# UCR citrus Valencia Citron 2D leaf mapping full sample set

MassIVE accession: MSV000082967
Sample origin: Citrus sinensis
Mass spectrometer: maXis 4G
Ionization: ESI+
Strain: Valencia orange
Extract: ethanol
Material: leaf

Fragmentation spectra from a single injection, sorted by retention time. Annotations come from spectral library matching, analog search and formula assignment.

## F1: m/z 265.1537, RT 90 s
mz = 177.0533 i = 100 annotation = C10H9O3+ feruloyl acylium | mz = 265.1545 i = 41 annotation = C14H21N2O3+ precursor | mz = 145.0263 i = 13 | mz = 178.0579 i = 11 |
mz = 248.1267 i = 7 annotation = C14H18NO3+ loss of NH3 | mz = 89.1059 i = 5 annotation = C4H13N2+
Best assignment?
Feruloylputrescine, C14H20N2O3, [M+H]+, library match (level 2). SMILES COc1cc(C=CC(=O)NCCCCN)ccc1O

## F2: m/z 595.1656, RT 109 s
mz = 577.1578 i = 100 annotation = C27H29O14+ loss of H2O | mz = 379.0804 i = 84 | mz = 325.0705 i = 70 annotation = C18H13O6+ | mz = 595.1621 i = 67 annotation = C27H31O15+ precursor |
mz = 457.1090 i = 66 annotation = C23H21O10+ | mz = 295.0579 i = 60 annotation = C17H11O5+ | mz = 421.0886 i = 55 | mz = 337.0682 i = 53 annotation = C19H13O6+ |
mz = 409.0894 i = 52 | mz = 349.0691 i = 48 | mz = 403.0799 i = 44 | mz = 475.1112 i = 43 |
mz = 307.0595 i = 42 annotation = C18H11O5+ | mz = 511.1239 i = 39 annotation = C26H23O11+ loss of CH8O4 | mz = 439.1078 i = 36 annotation = C16H23O14+ | mz = 559.1467 i = 34 annotation = C27H27O13+ loss of 2 H2O |
mz = 578.1555 i = 31 | mz = 355.0829 i = 27 annotation = C19H15O7+ | mz = 481.1125 i = 27 annotation = C25H21O10+ | mz = 361.0661 i = 26 |
mz = 458.1040 i = 26 | mz = 309.0804 i = 25 annotation = C11H17O10+ | mz = 365.0940 i = 25 | mz = 231.0204 i = 23 |
mz = 380.0737 i = 21 | mz = 313.0684 i = 21 | mz = 391.0819 i = 21 | mz = 367.0851 i = 20 |
mz = 89.0598 i = 20 | mz = 308.0593 i = 20 | mz = 351.0921 i = 19 | mz = 392.0834 i = 19 |
mz = 463.1009 i = 19 annotation = C25H19O9+ | mz = 500.1225 i = 19 | mz = 541.1399 i = 18 | mz = 375.0865 i = 18
What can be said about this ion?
C27H30O15, [M+H]+: Vicenin 2 or an isomer (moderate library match). O=c1cc(-c2ccc(O)cc2)oc2c(C3OC(CO)C(O)C(O)C3O)c(O)c(C3OC(CO)C(O)C(O)C3O)c(O)c12 Alternative with the same formula: 5,7-dihydroxy-3-(4-hydroxyphenyl)-6,8-bis[3,4,5-trihydroxy-6-(hydroxymethyl)oxan-2-yl]chromen-4-one (O=c1c(-c2ccc(O)cc2)coc2c(C3OC(CO)C(O)C(O)C3O)c(O)c(C3OC(CO)C(O)C(O)C3O)c(O)c12).

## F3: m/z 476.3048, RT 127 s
mz = 459.2770 i = 100 annotation = C20H43O11+ loss of NH3 | mz = 89.0572 i = 62 | mz = 476.3087 i = 36 annotation = C20H46NO11+ precursor | mz = 133.0857 i = 24 annotation = C6H13O3+ |
mz = 460.2758 i = 19 annotation = C19H42NO11+ loss of CH4 | mz = 177.1161 i = 17 | mz = 177.0522 i = 12 | mz = 345.1241 i = 12 |
mz = 188.1923 i = 11 | mz = 461.2662 i = 10 | mz = 266.1490 i = 9 | mz = 415.2754 i = 9 |
mz = 133.0631 i = 8 | mz = 387.1120 i = 8 | mz = 438.9468 i = 8 | mz = 458.8152 i = 8 |
mz = 344.0841 i = 8 | mz = 417.0625 i = 7 | mz = 318.0169 i = 7 | mz = 262.7994 i = 6 |
mz = 415.2535 i = 6 annotation = C18H39O10+ loss of C2H7NO | mz = 265.1563 i = 6 | mz = 191.0679 i = 6 | mz = 327.1876 i = 5 |
mz = 461.0677 i = 5
Which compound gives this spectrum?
decaethylene glycol, OCCOCCOCCOCCOCCOCCOCCOCCOCCOCCO; C20H42O11, [M+NH4]+. No standard was run. Confidence 0.94.
Structure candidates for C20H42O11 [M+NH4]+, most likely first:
decaethylene glycol, OCCOCCOCCOCCOCCOCCOCCOCCOCCOCCO: 94%
something else: 6%

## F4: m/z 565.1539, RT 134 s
mz = 433.1126 i = 100 annotation = C21H21O10+ | mz = 313.0692 i = 67 annotation = C17H13O6+ | mz = 283.0611 i = 42 annotation = C16H11O5+ | mz = 337.0679 i = 31 annotation = C19H13O6+ |
mz = 434.1177 i = 28 | mz = 415.0993 i = 21 annotation = C21H19O9+ | mz = 379.0760 i = 18 | mz = 565.1567 i = 15 annotation = C26H29O14+ precursor |
mz = 397.0952 i = 14 annotation = C14H21O13+ | mz = 367.0779 i = 14 annotation = C20H15O7+ | mz = 314.0710 i = 13 | mz = 398.0940 i = 11 |
mz = 416.1041 i = 11 | mz = 271.0547 i = 11 | mz = 323.0913 i = 10 annotation = C19H15O5+ | mz = 309.0743 i = 9 annotation = C18H13O5+ |
mz = 284.0560 i = 8 | mz = 267.0684 i = 8 annotation = C9H15O9+ | mz = 349.0720 i = 7 | mz = 310.0756 i = 6 |
mz = 285.0715 i = 6 | mz = 338.0789 i = 5 | mz = 361.0694 i = 5 | mz = 281.0807 i = 4 annotation = C17H13O4+ |
mz = 368.0879 i = 4
Best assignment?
C26H29O14+; most likely C26H28O14 as [M+H]+. No structure assigned. Confidence 0.93.
Structure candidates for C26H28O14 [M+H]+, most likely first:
O=c1cc(-c2ccc(O)cc2)oc2c(C3OC(CO)C(O)C(O)C3OC3OCC(O)C(O)C3O)c(O)cc(O)c12: 33%
Isovitexin 2''-O-arabinoside, O=c1cc(-c2ccc(O)cc2)oc2cc(O)c(C3OC(CO)C(O)C(O)C3OC3OCC(O)C(O)C3O)c(O)c12: 13%
something else: 54%

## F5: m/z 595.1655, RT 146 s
mz = 287.0539 i = 100 annotation = C15H11O6+ | mz = 343.0793 i = 55 annotation = C18H15O7+ | mz = 463.1232 i = 52 annotation = C22H23O11+ | mz = 313.0659 i = 52 |
mz = 449.1095 i = 35 annotation = C21H21O11+ | mz = 367.0743 i = 32 | mz = 328.0608 i = 31 | mz = 446.1078 i = 29 |
mz = 595.1617 i = 26 annotation = C27H31O15+ precursor | mz = 409.0921 i = 24 | mz = 288.0479 i = 24 annotation = C11H12O9+• | mz = 177.0499 i = 23 |
mz = 445.1104 i = 20 annotation = C22H21O10+ | mz = 464.1239 i = 17 | mz = 379.0819 i = 13 | mz = 428.0889 i = 13 annotation = C25H16O7+• |
mz = 344.0916 i = 12 | mz = 325.0736 i = 12 annotation = C11H17O11+ | mz = 427.0958 i = 10 | mz = 353.1171 i = 10 annotation = C24H17O3+ |
mz = 314.0623 i = 9 | mz = 317.1404 i = 9 | mz = 274.9945 i = 8 | mz = 368.1626 i = 8 |
mz = 135.1192 i = 8 | mz = 391.0683 i = 8 annotation = C11H19O15+ | mz = 547.3795 i = 8 | mz = 133.0978 i = 7 |
mz = 165.0132 i = 7 | mz = 209.0084 i = 7 annotation = C9H5O6+ | mz = 296.0345 i = 7 | mz = 298.0196 i = 7 |
mz = 185.0147 i = 7 | mz = 145.0918 i = 6 | mz = 330.9444 i = 6 | mz = 336.0635 i = 6
What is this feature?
Ion formula C27H31O15+; adduct and structure open. Confidence 0.99.

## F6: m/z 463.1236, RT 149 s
mz = 463.1244 i = 100 annotation = C22H23O11+ precursor | mz = 343.0792 i = 58 annotation = C18H15O7+ | mz = 427.1014 i = 29 annotation = C22H19O9+ loss of 2 H2O | mz = 313.0691 i = 27 annotation = C17H13O6+ |
mz = 367.0761 i = 20 | mz = 344.0837 i = 17 | mz = 381.0976 i = 17 annotation = C21H17O7+ loss of CH6O4 | mz = 328.0580 i = 16 annotation = C17H12O7+• |
mz = 409.0983 i = 16 | mz = 353.1026 i = 14 annotation = C20H17O6+ | mz = 314.0744 i = 13 | mz = 315.0851 i = 11 annotation = C17H15O6+ |
mz = 298.0451 i = 10 annotation = C16H10O6+• | mz = 329.0565 i = 10 | mz = 312.0578 i = 10 | mz = 385.0810 i = 10 |
mz = 445.1086 i = 10 annotation = C22H21O10+ loss of H2O | mz = 286.0814 i = 9 annotation = C16H14O5+• | mz = 397.0936 i = 9 annotation = C21H17O8+ loss of CH6O3 | mz = 428.1008 i = 9 |
mz = 327.0938 i = 8 | mz = 301.0693 i = 8 annotation = C16H13O6+ | mz = 412.0516 i = 8 | mz = 447.1142 i = 7 |
mz = 164.9682 i = 7 | mz = 325.0688 i = 6 annotation = C18H13O6+ | mz = 327.0694 i = 6 annotation = C14H15O9+ | mz = 345.0848 i = 6 |
mz = 446.1332 i = 6 | mz = 373.0906 i = 6 annotation = C19H17O8+ loss of C3H6O3 | mz = 373.1142 i = 6 | mz = 255.1107 i = 5 |
mz = 329.1596 i = 5 | mz = 169.0383 i = 5 | mz = 138.0472 i = 5 | mz = 150.0124 i = 5
Identity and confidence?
Ion formula C22H23O11+; adduct and structure open. Likely class: Flavonoids. Confidence 1.00.

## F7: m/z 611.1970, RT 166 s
mz = 303.0854 i = 100 annotation = C16H15O6+ | mz = 304.0887 i = 17 | mz = 465.1384 i = 13 annotation = C22H25O11+ | mz = 129.0530 i = 12 |
mz = 153.0172 i = 12 annotation = C7H5O4+ | mz = 85.0270 i = 11 annotation = C4H5O2+ | mz = 177.0539 i = 10 annotation = C10H9O3+ | mz = 147.0642 i = 9 annotation = C6H11O4+ |
mz = 449.1443 i = 7 annotation = C22H25O10+ | mz = 301.0692 i = 6 | mz = 345.0961 i = 6 annotation = C18H17O7+ | mz = 413.1223 i = 5 annotation = C22H21O8+ |
mz = 431.1331 i = 5 annotation = C22H23O9+ | mz = 463.1212 i = 4 | mz = 195.0275 i = 4 annotation = C9H7O5+
Best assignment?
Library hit: Hesperidin; C28H34O15; [M+H]+; COc1ccc(C2CC(=O)c3c(O)cc(OC4OC(COC5OC(C)C(O)C(O)C5O)C(O)C(O)C4O)cc3O2)cc1O. The spectrum does not separate it from 7-[(2-O-alpha-L-Rhamnopyranosyl-beta-D-glucopyranosyl)oxy]-4',5-dihydroxy-3'-methoxyflavanone (COc1cc(C2CC(=O)c3c(O)cc(OC4OC(CO)C(O)C(O)C4OC4OC(C)C(O)C(O)C4O)cc3O2)ccc1O).

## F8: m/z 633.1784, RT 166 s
mz = 633.1783 i = 100 annotation = C28H34NaO15+ precursor | mz = 476.1143 i = 31 | mz = 303.0839 i = 30 | mz = 153.0180 i = 14 annotation = C7H5O4+ |
mz = 377.0568 i = 14 annotation = C10H17O15+ | mz = 630.1752 i = 14 | mz = 359.0434 i = 11 | mz = 341.0346 i = 10 |
mz = 304.0912 i = 10 | mz = 331.1055 i = 9 | mz = 477.1121 i = 7 | mz = 630.6639 i = 7 |
mz = 378.0558 i = 6 | mz = 85.0280 i = 6 annotation = C4H5O2+ | mz = 419.0620 i = 6 annotation = C19H15O11+ | mz = 201.0078 i = 6 |
mz = 395.0716 i = 5 annotation = C19H16NaO8+ | mz = 251.0254 i = 5 annotation = C4H11O12+ | mz = 485.1185 i = 5 | mz = 189.0270 i = 5 |
mz = 631.1769 i = 5 | mz = 485.0749 i = 4 | mz = 521.0960 i = 4 | mz = 396.0566 i = 4 |
mz = 447.1416 i = 4 | mz = 177.0532 i = 4 annotation = C10H9O3+ | mz = 178.0570 i = 4 | mz = 328.0495 i = 4 |
mz = 331.0616 i = 4 | mz = 233.0072 i = 3 | mz = 215.0019 i = 3 annotation = C4H7O10+ | mz = 326.0244 i = 3 |
mz = 478.1272 i = 3 | mz = 305.0883 i = 3 | mz = 337.0586 i = 3 annotation = C8H17O14+ | mz = 185.0152 i = 3
Which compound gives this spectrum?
Hesperidin, COc1ccc(C2CC(=O)c3c(O)cc(OC4OC(COC5OC(C)C(O)C(O)C5O)C(O)C(O)C4O)cc3O2)cc1O or a close isomer (C28H34O15, [M+Na]+). Confidence 0.92.
Structure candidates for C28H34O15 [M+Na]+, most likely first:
Hesperidin, COc1ccc(C2CC(=O)c3c(O)cc(OC4OC(COC5OC(C)C(O)C(O)C5O)C(O)C(O)C4O)cc3O2)cc1O: 36%
Clematin, COc1cc(C2CC(=O)c3c(O)cc(OC4OC(COC5OC(C)C(O)C(O)C5O)C(O)C(O)C4O)cc3O2)ccc1O: 11%
Neohesperidin, COc1ccc(C2CC(=O)c3c(O)cc(OC4OC(CO)C(O)C(O)C4OC4OC(C)C(O)C(O)C4O)cc3O2)cc1O: 7%
COc1cc(C2CC(=O)c3c(O)cc(OC4OC(CO)C(O)C(O)C4OC4OC(C)C(O)C(O)C4O)cc3O2)ccc1O: 5%
COc1ccc(C2CC(=O)c3c(O)cc(OC4OC(C(O)C5OC(C)C(O)C(O)C5O)C(O)C(O)C4O)cc3O2)cc1O: 3%
something else: 38%
